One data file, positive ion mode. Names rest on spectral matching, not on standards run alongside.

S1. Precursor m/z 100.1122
44.050  100 (C2H6N+ (loss of C4H8))
55.054  13 (C4H7+ (loss of C2H7N))
58.029  43
58.065  6 (C3H8N+ (loss of C3H6))
69.034  10
70.065  6 (C4H8N+ (loss of C2H6))
71.049  4
71.929  6
71.951  5
72.081  26 (C4H10N+ (loss of C2H4))
72.938  6
100.112  28 (C6H14N+ precursor)
What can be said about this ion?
Likely formula C6H13N ([M+H]+, ion C6H14N+). Estimated probability 0.97.
Chance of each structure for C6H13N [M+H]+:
CC1CCCCN1 0.13
Cyclohexylamine, NC1CCCCC1 0.06
2,5-dimethylpyrrolidine, CC1CCC(C)N1 0.03
other 0.78

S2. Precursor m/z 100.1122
41.039  15 (C3H5+ (loss of C3H9N))
44.050  100 (C2H6N+ (loss of C4H8))
55.054  35 (C4H7+ (loss of C2H7N))
55.935  5
58.029  31
58.050  6
65.040  4
69.032  5
71.930  10
71.951  5
72.081  49 (C4H10N+ (loss of C2H4))
72.937  11
83.086  21
100.112  42 (C6H14N+ precursor)
Which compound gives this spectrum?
Likely formula C6H13N ([M+H]+, ion C6H14N+). Estimated probability 0.97.
Chance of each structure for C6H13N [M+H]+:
CC1CCCCN1 0.13
Cyclohexylamine, NC1CCCCC1 0.06
2,5-dimethylpyrrolidine, CC1CCC(C)N1 0.03
other 0.78

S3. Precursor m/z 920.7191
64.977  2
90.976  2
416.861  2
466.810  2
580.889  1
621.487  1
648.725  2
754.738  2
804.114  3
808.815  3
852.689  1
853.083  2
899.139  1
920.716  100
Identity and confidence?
Unassigned.

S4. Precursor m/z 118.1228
44.050  100 (C2H6N+ (loss of C4H10O))
45.034  46 (C2H5O+ (loss of C4H11N))
46.065  9 (C2H8N+ (loss of C4H8O))
58.066  16 (C3H8N+ (loss of C3H8O))
59.073  8
72.081  69 (C4H10N+ (loss of C2H6O))
74.097  28 (C4H12N+ (loss of C2H4O))
90.092  3
100.112  51 (C6H14N+ (loss of H2O))
118.123  31 (C6H16NO+ precursor)
Annotation?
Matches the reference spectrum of N,N-Diethylethanolamine. Formula C6H15NO, ion [M+H]+, structure CCN(CC)CCO. Class: Organic nitrogen compounds / Organonitrogen compounds. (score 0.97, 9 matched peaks).

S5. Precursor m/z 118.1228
44.050  100 (C2H6N+ (loss of C4H10O))
45.034  37 (C2H5O+ (loss of C4H11N))
46.066  6 (C2H8N+ (loss of C4H8O))
58.065  13 (C3H8N+ (loss of C3H8O))
59.073  9
72.081  75 (C4H10N+ (loss of C2H6O))
74.097  25 (C4H12N+ (loss of C2H4O))
100.112  44 (C6H14N+ (loss of H2O))
118.122  26 (C6H16NO+ precursor)
Best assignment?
Level 2: N,N-Diethylethanolamine | C6H15NO | [M+H]+ | CCN(CC)CCO. Class: Organonitrogen compounds. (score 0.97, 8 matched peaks).

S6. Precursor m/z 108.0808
41.039  12 (C3H5+ (loss of C4H5N))
42.034  5 (C2H4N+ (loss of C5H6))
65.039  12 (C5H5+ (loss of C2H5N))
67.054  15 (C5H7+ (loss of C2H3N))
78.040  4
80.049  9 (C5H6N+ (loss of C2H4))
81.032  1
81.056  7
81.069  3
91.052  1
92.049  9 (C6H6N+ (loss of CH4))
93.058  3 (C6H7N+•)
106.064  2
108.081  100 (C7H10N+ precursor)
Which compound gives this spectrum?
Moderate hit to 2,6-Dimethylpyridine, Cc1cccc(C)n1; C7H9N as [M+H]+. The formula is firmer than the structure. Belongs to Organoheterocyclic compounds > Pyridines and derivatives. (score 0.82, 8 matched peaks).

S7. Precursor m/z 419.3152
42.035  11
43.054  9 (C3H7+)
57.070  45 (C4H9+)
65.038  9
71.086  100 (C5H11+)
73.048  13
85.102  95 (C6H13+)
127.146  5
147.037  6
147.079  7
149.022  94 (C8H5O3+)
150.023  6
200.954  5
325.812  7
What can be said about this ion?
Putatively Bis(3,5,5-trimethylhexyl) phthalate (C26H42O4, [M+H]+): CC(CCOC(=O)c1ccccc1C(=O)OCCC(C)CC(C)(C)C)CC(C)(C)C Alternative with the same formula: Maxacalcitol (C=C1C(=CC=C2CCCC3(C)C2CCC3C(C)OCCC(C)(C)O)CC(O)CC1O). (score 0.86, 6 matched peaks).

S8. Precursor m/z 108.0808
41.039  5 (C3H5+ (loss of C4H5N))
52.030  4
53.038  2
65.039  11 (C5H5+ (loss of C2H5N))
66.032  2
66.046  2
67.054  23 (C5H7+ (loss of C2H3N))
79.053  4 (C6H7+ (loss of CH3N))
80.049  3 (C5H6N+ (loss of C2H4))
81.058  4
92.050  13 (C6H6N+ (loss of CH4))
93.055  2
106.064  3
108.080  100 (C7H10N+ precursor)
What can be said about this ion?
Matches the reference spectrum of 2,6-Dimethylpyridine. Formula C7H9N, ion [M+H]+, structure Cc1cccc(C)n1. (Organoheterocyclic compounds > Pyridines and derivatives). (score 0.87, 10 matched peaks).

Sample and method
Source: Homo sapiens
MS platform: 6545 Q-TOF LC/MS
Project: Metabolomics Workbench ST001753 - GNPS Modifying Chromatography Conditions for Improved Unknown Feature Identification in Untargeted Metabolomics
